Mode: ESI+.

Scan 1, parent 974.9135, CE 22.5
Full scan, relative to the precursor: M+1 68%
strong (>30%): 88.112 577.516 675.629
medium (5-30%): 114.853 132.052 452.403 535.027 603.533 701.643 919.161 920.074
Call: Level 4: C62H120NO6+. tR 15.6 min.
Annotated peaks: 701.643: C46H85O4+ | 675.629: C44H83O4+ | 603.533: C39H71O4+ | 577.516: C37H69O4+ | 452.403: C32H52O+• | 88.112: C5H14N+

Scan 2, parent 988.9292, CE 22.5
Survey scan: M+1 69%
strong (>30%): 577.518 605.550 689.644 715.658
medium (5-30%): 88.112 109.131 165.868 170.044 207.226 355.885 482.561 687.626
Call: Lipid: TG 60:2 (C63H118O6, [M+NH4]+). tR 15.7 min.
Annotated peaks: 715.658: C47H87O4+ | 689.644: C45H85O4+ | 687.626: C45H83O4+ | 605.550: C39H73O4+ | 577.518: C37H69O4+ | 170.044: C7H8NO4+ | 88.112: C5H14N+

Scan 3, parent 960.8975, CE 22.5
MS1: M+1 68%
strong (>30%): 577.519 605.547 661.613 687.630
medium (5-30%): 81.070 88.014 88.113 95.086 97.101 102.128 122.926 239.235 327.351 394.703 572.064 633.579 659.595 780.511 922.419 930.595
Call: Composition C61H118NO6+; not identified further. Class: Glycerolipids. tR 15.4 min.
Annotated peaks: 687.630: C45H83O4+ | 661.613: C43H81O4+ | 659.595: C43H79O4+ | 633.579: C41H77O4+ | 605.547: C39H73O4+ | 577.519: C37H69O4+ | 97.101: C7H13+ | 95.086: C7H11+ | 81.070: C6H9+

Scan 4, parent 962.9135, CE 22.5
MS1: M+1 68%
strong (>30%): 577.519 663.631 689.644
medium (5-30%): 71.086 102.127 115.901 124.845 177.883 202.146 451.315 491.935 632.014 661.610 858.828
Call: Composition C61H120NO6+; not identified further. Class: Glycerolipids. tR 15.7 min.
Annotated peaks: 858.828: C56H108NO4+ | 689.644: C45H85O4+ | 663.631: C43H83O4+ | 661.610: C43H81O4+ | 577.519: C37H69O4+ | 71.086: C5H11+

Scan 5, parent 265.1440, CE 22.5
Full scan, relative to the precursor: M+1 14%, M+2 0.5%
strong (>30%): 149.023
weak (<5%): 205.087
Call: Ion C15H21O4+, likely [M+H]+ of C15H20O4; structure open. tR 16.4 min.
Annotated peaks: 149.023: C8H5O3+
Ranked candidates for C15H20O4 [M+H]+: CCCCOC(=O)c1ccccc1C(=O)OCCC 10% | other 90%

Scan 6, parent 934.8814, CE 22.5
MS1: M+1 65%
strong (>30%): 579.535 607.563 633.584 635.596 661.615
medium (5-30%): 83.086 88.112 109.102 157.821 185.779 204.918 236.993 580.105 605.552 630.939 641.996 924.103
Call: Composition C59H116NO6+; not identified further. Class: Glycerolipids. tR 15.4 min.
Annotated peaks: 661.615: C43H81O4+ | 635.596: C41H79O4+ | 633.584: C41H77O4+ | 607.563: C39H75O4+ | 605.552: C39H73O4+ | 579.535: C37H71O4+ | 109.102: C8H13+ | 83.086: C6H11+

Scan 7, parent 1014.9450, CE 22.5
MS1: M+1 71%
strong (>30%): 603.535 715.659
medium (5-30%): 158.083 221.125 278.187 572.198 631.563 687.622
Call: [M+NH4]+ of TG 62:3, C65H120O6 (rule-based lipid annotation). Sum composition; the individual chains are not resolved. tR 15.7 min.
Annotated peaks: 715.659: C47H87O4+ | 631.563: C41H75O4+ | 603.535: C39H71O4+

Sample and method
Organism: Homo sapiens
Acquired on: Thermo Q Exactive Orbitrap
Strain: HepG2
Treatment: desaturase inhibitor
Material: HepG2 cells
Method: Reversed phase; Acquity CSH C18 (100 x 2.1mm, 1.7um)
Time: 24 h
Run details: variable: SDC_i
Dataset: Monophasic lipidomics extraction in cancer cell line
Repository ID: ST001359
